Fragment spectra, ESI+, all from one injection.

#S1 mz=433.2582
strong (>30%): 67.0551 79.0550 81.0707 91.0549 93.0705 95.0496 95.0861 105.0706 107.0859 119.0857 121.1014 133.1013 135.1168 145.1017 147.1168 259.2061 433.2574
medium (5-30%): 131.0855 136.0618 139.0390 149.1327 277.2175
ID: Ion formula C25H37O6+; adduct and structure open. CE 27.5.
Fragment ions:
67.0551 = C5H7+
79.0550 = C6H7+
81.0707 = C6H9+
91.0549 = C7H7+
93.0705 = C7H9+
95.0496 = C6H7O+
95.0861 = C7H11+
105.0706 = C8H9+
107.0859 = C8H11+
119.0857 = C9H11+
121.1014 = C9H13+
131.0855 = C10H11+
133.1013 = C10H13+
135.1168 = C10H15+
139.0390 = C7H7O3+
145.1017 = C11H13+
147.1168 = C11H15+
149.1327 = C11H17+
259.2061 = C18H27O+
277.2175 = C18H29O2+
433.2574 = C25H37O6+ precursor

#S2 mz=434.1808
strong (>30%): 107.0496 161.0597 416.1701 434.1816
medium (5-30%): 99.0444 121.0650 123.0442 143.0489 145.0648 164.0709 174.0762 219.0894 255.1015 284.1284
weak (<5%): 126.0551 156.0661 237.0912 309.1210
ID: C22H28NO8+; most likely C22H27NO8 as [M+H]+. No structure assigned. CE 27.5.
Fragment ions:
99.0444 = C5H7O2+
107.0496 = C7H7O+
121.0650 = C8H9O+
123.0442 = C7H7O2+
126.0551 = C6H8NO2+
143.0489 = C10H7O+
145.0648 = C10H9O+
156.0661 = C7H10NO3+
161.0597 = C10H9O2+
164.0709 = C9H10NO2+
174.0762 = C7H12NO4+
237.0912 = C16H13O2+
255.1015 = C16H15O3+
284.1284 = C17H18NO3+
416.1701 = C22H26NO7+ (H2O lost)
434.1816 = C22H28NO8+ precursor
Possible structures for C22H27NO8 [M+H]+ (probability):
Oc1ccc(CC2c3cc(O)c(O)cc3CCN2CC2(O)OCC(O)C(O)C2O)cc1 (in silico): 0.21
other: 0.79

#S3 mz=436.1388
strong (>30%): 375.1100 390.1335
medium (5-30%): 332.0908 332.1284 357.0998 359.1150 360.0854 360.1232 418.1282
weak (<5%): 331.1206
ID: C24H22NO7+; most likely C24H21NO7 as [M+H]+. No structure assigned. CE 27.5.
Fragment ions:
332.0908 = C20H14NO4+
332.1284 = C21H18NO3+
359.1150 = C22H17NO4+•
360.0854 = C21H14NO5+ (C3H8O2 lost)
360.1232 = C22H18NO4+ (C2H4O3 lost)
375.1100 = C22H17NO5+•
390.1335 = C23H20NO5+ (CH2O2 lost)
418.1282 = C24H20NO6+ (H2O lost)

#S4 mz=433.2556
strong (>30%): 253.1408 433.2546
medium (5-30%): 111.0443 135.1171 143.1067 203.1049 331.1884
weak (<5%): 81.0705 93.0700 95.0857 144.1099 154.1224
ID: C23H38NaO6+; most likely C23H38O6 as [M+Na]+. No structure assigned. CE 27.5.
Fragment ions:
81.0705 = C6H9+
93.0700 = C7H9+
95.0857 = C7H11+
111.0443 = C6H7O2+
135.1171 = C10H15+
143.1067 = C8H15O2+
203.1049 = C11H16NaO2+
253.1408 = C12H22NaO4+
331.1884 = C18H28NaO4+
433.2546 = C23H38NaO6+ precursor
Possible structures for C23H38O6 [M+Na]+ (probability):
CCC(C)C(=O)OC1CCCC2C=CC(C)C(CCC(O)CC(O)CC(=O)O)C21: 0.13
CC(C)(C)C(=O)OCC1(CO)CC(=CCCCCCCCCCCC=O)C(=O)O1: 0.07
other: 0.80

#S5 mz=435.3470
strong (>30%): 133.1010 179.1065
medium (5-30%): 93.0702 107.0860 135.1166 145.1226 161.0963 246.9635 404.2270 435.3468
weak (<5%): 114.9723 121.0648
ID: Ion formula C27H47O4+; adduct and structure open. CE 27.5.
Fragment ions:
93.0702 = C7H9+
107.0860 = C8H11+
121.0648 = C8H9O+
133.1010 = C10H13+
135.1166 = C10H15+
145.1226 = C8H17O2+
161.0963 = C11H13O+
179.1065 = C11H15O2+
435.3468 = C27H47O4+ precursor

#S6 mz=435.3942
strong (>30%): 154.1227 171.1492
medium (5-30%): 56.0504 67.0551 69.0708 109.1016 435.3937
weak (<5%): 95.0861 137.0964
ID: Ion formula C27H51N2O2+; adduct and structure open. CE 27.5.
Fragment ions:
56.0504 = C3H6N+
67.0551 = C5H7+
69.0708 = C5H9+
95.0861 = C7H11+
109.1016 = C8H13+
137.0964 = C9H13O+
154.1227 = C9H16NO+
171.1492 = C9H19N2O+
435.3937 = C27H51N2O2+ precursor

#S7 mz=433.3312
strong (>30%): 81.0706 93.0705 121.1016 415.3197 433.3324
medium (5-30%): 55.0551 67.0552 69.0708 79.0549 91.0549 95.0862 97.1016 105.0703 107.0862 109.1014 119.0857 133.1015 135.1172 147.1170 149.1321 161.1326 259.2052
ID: Ion formula C27H45O4+; adduct and structure open. CE 27.5.
Fragment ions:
55.0551 = C4H7+
67.0552 = C5H7+
69.0708 = C5H9+
79.0549 = C6H7+
81.0706 = C6H9+
91.0549 = C7H7+
93.0705 = C7H9+
95.0862 = C7H11+
97.1016 = C7H13+
105.0703 = C8H9+
107.0862 = C8H11+
109.1014 = C8H13+
119.0857 = C9H11+
121.1016 = C9H13+
133.1015 = C10H13+
135.1172 = C10H15+
147.1170 = C11H15+
149.1321 = C11H17+
161.1326 = C12H17+
259.2052 = C18H27O+
415.3197 = C27H43O3+ (H2O lost)
433.3324 = C27H45O4+ precursor

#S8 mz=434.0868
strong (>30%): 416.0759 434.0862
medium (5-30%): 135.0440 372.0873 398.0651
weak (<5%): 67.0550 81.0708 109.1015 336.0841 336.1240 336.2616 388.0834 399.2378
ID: Level 4: C23H15NO8 | [M+H]+. CE 27.5.
Fragment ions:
67.0550 = C5H7+
135.0440 = C8H7O2+
372.0873 = C22H14NO5+ (CH2O3 lost)
388.0834 = C22H14NO6+ (CH2O2 lost)
398.0651 = C23H12NO6+ (2 H2O lost)
416.0759 = C23H14NO7+ (H2O lost)
434.0862 = C23H16NO8+ precursor

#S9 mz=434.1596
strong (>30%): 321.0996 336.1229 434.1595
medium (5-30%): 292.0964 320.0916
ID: Ion formula C25H24NO6+; adduct and structure open. CE 27.5.
Fragment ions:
292.0964 = C18H14NO3+
320.0916 = C19H14NO4+
321.0996 = C19H15NO4+•
336.1229 = C20H18NO4+ (C5H6O2 lost)
434.1595 = C25H24NO6+ precursor
Possible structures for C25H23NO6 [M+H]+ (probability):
COc1ccc2c(c1)c(C=C1Oc3c(ccc(OC(=O)C4CCCO4)c3C)C1=O)cn2C: 0.15
COc1ccc2c(c1)c(C=C1Oc3cc(OC(=O)C4CCCO4)cc(C)c3C1=O)cn2C: 0.11
CCn1cc(C=C2Oc3cc(OC(=O)C4CCCO4)ccc3C2=O)c2cc(OC)ccc21: 0.04
other: 0.70

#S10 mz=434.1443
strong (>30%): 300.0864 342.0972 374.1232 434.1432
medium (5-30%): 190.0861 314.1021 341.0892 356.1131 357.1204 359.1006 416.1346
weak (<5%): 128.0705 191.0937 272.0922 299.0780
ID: C21H24NO9+; most likely C21H23NO9 as [M+H]+. No structure assigned. CE 27.5.
Fragment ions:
128.0705 = C6H10NO2+
190.0861 = C11H12NO2+
272.0922 = C15H14NO4+
300.0864 = C16H14NO5+
314.1021 = C17H16NO5+
341.0892 = C18H15NO6+•
342.0972 = C18H16NO6+ (C3H8O3 lost)
356.1131 = C19H18NO6+ (C2H6O3 lost)
357.1204 = C19H19NO6+•
359.1006 = C18H17NO7+•
374.1232 = C19H20NO7+ (C2H4O2 lost)
416.1346 = C21H22NO8+ (H2O lost)
434.1432 = C21H24NO9+ precursor

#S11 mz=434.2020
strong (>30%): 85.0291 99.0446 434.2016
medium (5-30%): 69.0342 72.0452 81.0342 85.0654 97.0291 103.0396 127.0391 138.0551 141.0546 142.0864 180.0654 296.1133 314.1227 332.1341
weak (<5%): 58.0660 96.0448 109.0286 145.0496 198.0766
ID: Tentative composition C19H32NO10+. CE 27.5.
Fragment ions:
58.0660 = C3H8N+
69.0342 = C4H5O+
72.0452 = C3H6NO+
81.0342 = C5H5O+
85.0291 = C4H5O2+
85.0654 = C5H9O+
96.0448 = C5H6NO+
97.0291 = C5H5O2+
99.0446 = C5H7O2+
103.0396 = C4H7O3+
109.0286 = C6H5O2+
127.0391 = C6H7O3+
138.0551 = C7H8NO2+
141.0546 = C7H9O3+
142.0864 = C7H12NO2+
145.0496 = C6H9O4+
180.0654 = C9H10NO3+
198.0766 = C9H12NO4+
314.1227 = C14H20NO7+
332.1341 = C14H22NO8+
434.2016 = C19H32NO10+ precursor

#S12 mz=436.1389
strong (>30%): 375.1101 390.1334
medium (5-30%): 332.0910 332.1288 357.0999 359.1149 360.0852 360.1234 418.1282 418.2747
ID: C24H22NO7+; most likely C24H21NO7 as [M+H]+. No structure assigned. CE 27.5.
Fragment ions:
332.0910 = C20H14NO4+
332.1288 = C21H18NO3+
359.1149 = C22H17NO4+•
360.1234 = C22H18NO4+ (C2H4O3 lost)
375.1101 = C22H17NO5+•
390.1334 = C23H20NO5+ (CH2O2 lost)
418.1282 = C24H20NO6+ (H2O lost)

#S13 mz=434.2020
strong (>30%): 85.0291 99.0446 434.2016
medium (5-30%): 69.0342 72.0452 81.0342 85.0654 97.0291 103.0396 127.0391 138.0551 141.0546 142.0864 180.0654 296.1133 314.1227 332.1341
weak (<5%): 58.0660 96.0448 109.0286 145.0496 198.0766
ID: Tentative composition C19H32NO10+. CE 27.5.
Fragment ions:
58.0660 = C3H8N+
69.0342 = C4H5O+
72.0452 = C3H6NO+
81.0342 = C5H5O+
85.0291 = C4H5O2+
85.0654 = C5H9O+
96.0448 = C5H6NO+
97.0291 = C5H5O2+
99.0446 = C5H7O2+
103.0396 = C4H7O3+
109.0286 = C6H5O2+
127.0391 = C6H7O3+
138.0551 = C7H8NO2+
141.0546 = C7H9O3+
142.0864 = C7H12NO2+
145.0496 = C6H9O4+
180.0654 = C9H10NO3+
198.0766 = C9H12NO4+
314.1227 = C14H20NO7+
332.1341 = C14H22NO8+
434.2016 = C19H32NO10+ precursor

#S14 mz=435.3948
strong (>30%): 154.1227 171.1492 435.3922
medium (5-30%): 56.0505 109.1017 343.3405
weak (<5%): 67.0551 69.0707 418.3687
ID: Ion formula C27H51N2O2+; adduct and structure open. CE 27.5.
Fragment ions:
56.0505 = C3H6N+
67.0551 = C5H7+
69.0707 = C5H9+
109.1017 = C8H13+
154.1227 = C9H16NO+
171.1492 = C9H19N2O+
418.3687 = C27H48NO2+ (NH3 lost)
435.3922 = C27H51N2O2+ precursor

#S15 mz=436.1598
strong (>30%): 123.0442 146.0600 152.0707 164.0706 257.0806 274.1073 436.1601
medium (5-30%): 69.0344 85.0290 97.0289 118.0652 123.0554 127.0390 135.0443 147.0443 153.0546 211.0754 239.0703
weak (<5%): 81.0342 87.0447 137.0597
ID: C21H26NO9+; most likely C21H25NO9 as [M+H]+. No structure assigned. CE 27.5.
Fragment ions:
69.0344 = C4H5O+
81.0342 = C5H5O+
85.0290 = C4H5O2+
87.0447 = C4H7O2+
97.0289 = C5H5O2+
118.0652 = C8H8N+
123.0442 = C7H7O2+
127.0390 = C6H7O3+
135.0443 = C8H7O2+
137.0597 = C8H9O2+
146.0600 = C9H8NO+
147.0443 = C9H7O2+
152.0707 = C8H10NO2+
153.0546 = C8H9O3+
164.0706 = C9H10NO2+
211.0754 = C14H11O2+
239.0703 = C15H11O3+
257.0806 = C15H13O4+
274.1073 = C15H16NO4+
436.1601 = C21H26NO9+ precursor

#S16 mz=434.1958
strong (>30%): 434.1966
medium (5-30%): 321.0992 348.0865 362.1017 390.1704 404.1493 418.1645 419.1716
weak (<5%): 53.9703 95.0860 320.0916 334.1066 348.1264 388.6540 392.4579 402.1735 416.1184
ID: C26H28NO5+; most likely C26H28NO5 as [M]+. No structure assigned. CE 27.5.
Fragment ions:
95.0860 = C7H11+
320.0916 = C19H14NO4+
321.0992 = C19H15NO4+•
334.1066 = C20H16NO4+
348.0865 = C20H14NO5+ (C6H14 lost)
362.1017 = C21H16NO5+ (C5H12 lost)
390.1704 = C24H24NO4+ (C2H4O lost)
404.1493 = C24H22NO5+ (C2H6 lost)
418.1645 = C25H24NO5+ (CH4 lost)
419.1716 = C25H25NO5+•
434.1966 = C26H28NO5+ precursor
Possible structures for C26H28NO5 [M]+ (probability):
CCCCCC(=O)c1c2[n+](cc3c(OC)c(OC)ccc13)CCc1cc3c(cc1-2)OCO3 (in silico): 0.10
CCCCC(=O)Cc1c2[n+](cc3c(OC)c(OC)ccc13)CCc1cc3c(cc1-2)OCO3 (in silico): 0.04
other: 0.86

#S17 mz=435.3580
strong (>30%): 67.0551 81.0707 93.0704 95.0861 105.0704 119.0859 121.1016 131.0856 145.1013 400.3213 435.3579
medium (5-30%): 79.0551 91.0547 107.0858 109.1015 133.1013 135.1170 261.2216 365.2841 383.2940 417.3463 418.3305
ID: Ion formula C26H47N2O3+; adduct and structure open. CE 27.5.
Fragment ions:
67.0551 = C5H7+
79.0551 = C6H7+
81.0707 = C6H9+
91.0547 = C7H7+
93.0704 = C7H9+
95.0861 = C7H11+
105.0704 = C8H9+
107.0858 = C8H11+
109.1015 = C8H13+
119.0859 = C9H11+
121.1016 = C9H13+
131.0856 = C10H11+
133.1013 = C10H13+
135.1170 = C10H15+
145.1013 = C11H13+
261.2216 = C18H29O+
400.3213 = C26H42NO2+ (H2O + NH3 lost)
417.3463 = C26H45N2O2+ (H2O lost)
418.3305 = C26H44NO3+ (NH3 lost)
435.3579 = C26H47N2O3+ precursor

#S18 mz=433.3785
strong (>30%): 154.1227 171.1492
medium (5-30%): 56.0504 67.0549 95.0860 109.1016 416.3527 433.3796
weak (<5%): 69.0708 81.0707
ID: Ion formula C27H49N2O2+; adduct and structure open. CE 27.5.
Fragment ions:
56.0504 = C3H6N+
67.0549 = C5H7+
69.0708 = C5H9+
81.0707 = C6H9+
95.0860 = C7H11+
109.1016 = C8H13+
154.1227 = C9H16NO+
171.1492 = C9H19N2O+
416.3527 = C27H46NO2+ (NH3 lost)
433.3796 = C27H49N2O2+ precursor

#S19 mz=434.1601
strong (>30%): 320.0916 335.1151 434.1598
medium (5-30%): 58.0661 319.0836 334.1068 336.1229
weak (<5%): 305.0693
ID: Ion formula C25H24NO6+; adduct and structure open. CE 27.5.
Fragment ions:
58.0661 = C3H8N+
320.0916 = C19H14NO4+
334.1068 = C20H16NO4+
335.1151 = C20H17NO4+•
336.1229 = C20H18NO4+ (C5H6O2 lost)
434.1598 = C25H24NO6+ precursor

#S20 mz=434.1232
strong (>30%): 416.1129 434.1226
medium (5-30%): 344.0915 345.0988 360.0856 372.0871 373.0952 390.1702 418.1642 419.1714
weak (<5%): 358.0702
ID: Formula only (level 4): ion C24H20NO7+; adduct uncertain. CE 27.5.
Fragment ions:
344.0915 = C21H14NO4+ (C3H6O3 lost)
345.0988 = C21H15NO4+•
358.0702 = C21H12NO5+ (C3H8O2 lost)
360.0856 = C21H14NO5+ (C3H6O2 lost)
372.0871 = C22H14NO5+ (C2H6O2 lost)
373.0952 = C22H15NO5+•
416.1129 = C24H18NO6+ (H2O lost)
434.1226 = C24H20NO7+ precursor

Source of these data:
Organism listed for the study: Coptis chinensis
Instrument: Q Exactive
Title: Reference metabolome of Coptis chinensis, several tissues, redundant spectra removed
